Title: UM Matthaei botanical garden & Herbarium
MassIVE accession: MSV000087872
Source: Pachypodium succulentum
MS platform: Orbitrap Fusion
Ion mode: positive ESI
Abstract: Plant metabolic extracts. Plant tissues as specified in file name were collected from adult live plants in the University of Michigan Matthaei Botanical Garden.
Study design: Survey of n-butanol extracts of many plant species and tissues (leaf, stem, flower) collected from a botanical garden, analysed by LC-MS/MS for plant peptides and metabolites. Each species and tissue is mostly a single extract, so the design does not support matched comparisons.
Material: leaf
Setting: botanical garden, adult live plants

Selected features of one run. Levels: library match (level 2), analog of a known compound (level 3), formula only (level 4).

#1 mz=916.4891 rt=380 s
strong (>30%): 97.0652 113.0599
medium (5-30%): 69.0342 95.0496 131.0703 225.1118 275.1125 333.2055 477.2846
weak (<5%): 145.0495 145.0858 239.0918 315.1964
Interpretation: C45H74NO18+; most likely C45H70O18 as [M+NH4]+. No structure assigned. Confidence 0.98.
Peaks:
- 69.0342 = C4H5O+
- 95.0496 = C6H7O+
- 97.0652 = C6H9O+
- 113.0599 = C6H9O2+
- 131.0703 = C6H11O3+
- 145.0495 = C6H9O4+
- 145.0858 = C7H13O3+
- 225.1118 = C12H17O4+
- 239.0918 = C12H15O5+
- 275.1125 = C12H19O7+
- 315.1964 = C20H27O3+
- 333.2055 = C20H29O4+
- 477.2846 = C27H41O7+

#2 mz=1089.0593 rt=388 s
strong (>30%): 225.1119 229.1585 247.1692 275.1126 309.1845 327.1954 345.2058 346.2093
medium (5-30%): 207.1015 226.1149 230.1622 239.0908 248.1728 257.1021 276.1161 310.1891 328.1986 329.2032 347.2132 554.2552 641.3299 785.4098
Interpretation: No confident match or formula.

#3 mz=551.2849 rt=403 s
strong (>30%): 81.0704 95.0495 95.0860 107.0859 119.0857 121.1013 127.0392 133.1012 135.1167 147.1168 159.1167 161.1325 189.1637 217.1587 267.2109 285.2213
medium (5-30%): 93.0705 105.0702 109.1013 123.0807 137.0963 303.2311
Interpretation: Ion formula C29H43O10+; adduct and structure open. Confidence 0.98.
Peaks:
- 81.0704 = C6H9+
- 93.0705 = C7H9+
- 95.0495 = C6H7O+
- 95.0860 = C7H11+
- 105.0702 = C8H9+
- 107.0859 = C8H11+
- 109.1013 = C8H13+
- 119.0857 = C9H11+
- 121.1013 = C9H13+
- 123.0807 = C8H11O+
- 127.0392 = C6H7O3+
- 133.1012 = C10H13+
- 135.1167 = C10H15+
- 137.0963 = C9H13O+
- 147.1168 = C11H15+
- 159.1167 = C12H15+
- 161.1325 = C12H17+
- 189.1637 = C14H21+
- 217.1587 = C15H21O+
- 267.2109 = C20H27+
- 285.2213 = C20H29O+
- 303.2311 = C20H31O2+

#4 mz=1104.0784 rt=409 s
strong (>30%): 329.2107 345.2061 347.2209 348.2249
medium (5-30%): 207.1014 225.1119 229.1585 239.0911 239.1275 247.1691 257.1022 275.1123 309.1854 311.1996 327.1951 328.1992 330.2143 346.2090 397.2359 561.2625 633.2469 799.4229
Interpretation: Unassigned.

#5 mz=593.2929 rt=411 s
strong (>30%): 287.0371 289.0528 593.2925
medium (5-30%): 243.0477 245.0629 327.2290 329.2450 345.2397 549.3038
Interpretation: C29H46NaO11+; most likely C29H46O11 as [M+Na]+. No structure assigned. Confidence 0.94.
Peaks:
- 243.0477 = C8H12NaO7+
- 245.0629 = C8H14NaO7+
- 287.0371 = C9H12NaO9+
- 289.0528 = C9H14NaO9+
- 327.2290 = C20H32NaO2+
- 329.2450 = C20H34NaO2+
- 345.2397 = C20H34NaO3+
- 549.3038 = C28H46NaO9+ loss of CO2
- 593.2925 = C29H46NaO11+ precursor

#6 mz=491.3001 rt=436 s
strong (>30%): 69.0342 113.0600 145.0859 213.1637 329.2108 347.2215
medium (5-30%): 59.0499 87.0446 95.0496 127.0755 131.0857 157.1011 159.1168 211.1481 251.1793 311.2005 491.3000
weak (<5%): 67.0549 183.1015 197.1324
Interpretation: Ion formula C28H43O7+; adduct and structure open. Confidence 1.00.
Peaks:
- 59.0499 = C3H7O+
- 67.0549 = C5H7+
- 69.0342 = C4H5O+
- 87.0446 = C4H7O2+
- 95.0496 = C6H7O+
- 113.0600 = C6H9O2+
- 127.0755 = C7H11O2+
- 131.0857 = C10H11+
- 145.0859 = C7H13O3+
- 157.1011 = C12H13+
- 159.1168 = C12H15+
- 183.1015 = C10H15O3+
- 197.1324 = C15H17+
- 211.1481 = C16H19+
- 213.1637 = C16H21+
- 251.1793 = C19H23+
- 311.2005 = C21H27O2+ loss of C7H16O5
- 329.2108 = C21H29O3+ loss of C7H14O4
- 347.2215 = C21H31O4+ loss of C7H12O3
- 491.3000 = C28H43O7+ precursor

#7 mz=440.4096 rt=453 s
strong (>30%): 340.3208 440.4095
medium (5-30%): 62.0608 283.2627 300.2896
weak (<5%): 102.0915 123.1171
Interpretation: C27H54NO3+; most likely C27H53NO3 as [M+H]+. No structure assigned. Confidence 0.98.
Structure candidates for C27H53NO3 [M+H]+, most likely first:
- 0.20 CCCCCCCCCCCCCCCC(=O)OCCN1C(C)(C)CC(O)CC1(C)C (in silico)
- 0.80 other
Peaks:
- 62.0608 = C2H8NO+
- 102.0915 = C5H12NO+
- 123.1171 = C9H15+
- 283.2627 = C18H35O2+ loss of C9H19NO
- 300.2896 = C18H38NO2+ loss of C9H16O
- 340.3208 = C21H42NO2+ loss of C6H12O
- 440.4095 = C27H54NO3+ precursor

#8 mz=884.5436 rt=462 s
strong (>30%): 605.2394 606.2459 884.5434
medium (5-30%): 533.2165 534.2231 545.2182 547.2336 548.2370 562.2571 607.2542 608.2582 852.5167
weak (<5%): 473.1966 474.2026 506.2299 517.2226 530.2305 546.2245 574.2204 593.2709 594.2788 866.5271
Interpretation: No confident match or formula.

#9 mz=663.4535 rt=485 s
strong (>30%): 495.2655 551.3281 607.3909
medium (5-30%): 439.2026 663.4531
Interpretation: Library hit: Tris(2,4-di-tert-butylphenyl)phosphate; C42H63O4P; [M+H]+; c1(C(C)(C)C)ccc(OP(=O)(Oc2ccc(C(C)(C)C)cc2C(C)(C)C)Oc2ccc(C(C)(C)C)cc2C(C)(C)C)c(C(C)(C)C)c1.
Peaks:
- 439.2026 = C26H32O4P+
- 495.2655 = C30H40O4P+ loss of C12H24
- 551.3281 = C34H48O4P+ loss of C8H16
- 607.3909 = C38H56O4P+ loss of C4H8
- 663.4531 = C42H64O4P+ precursor
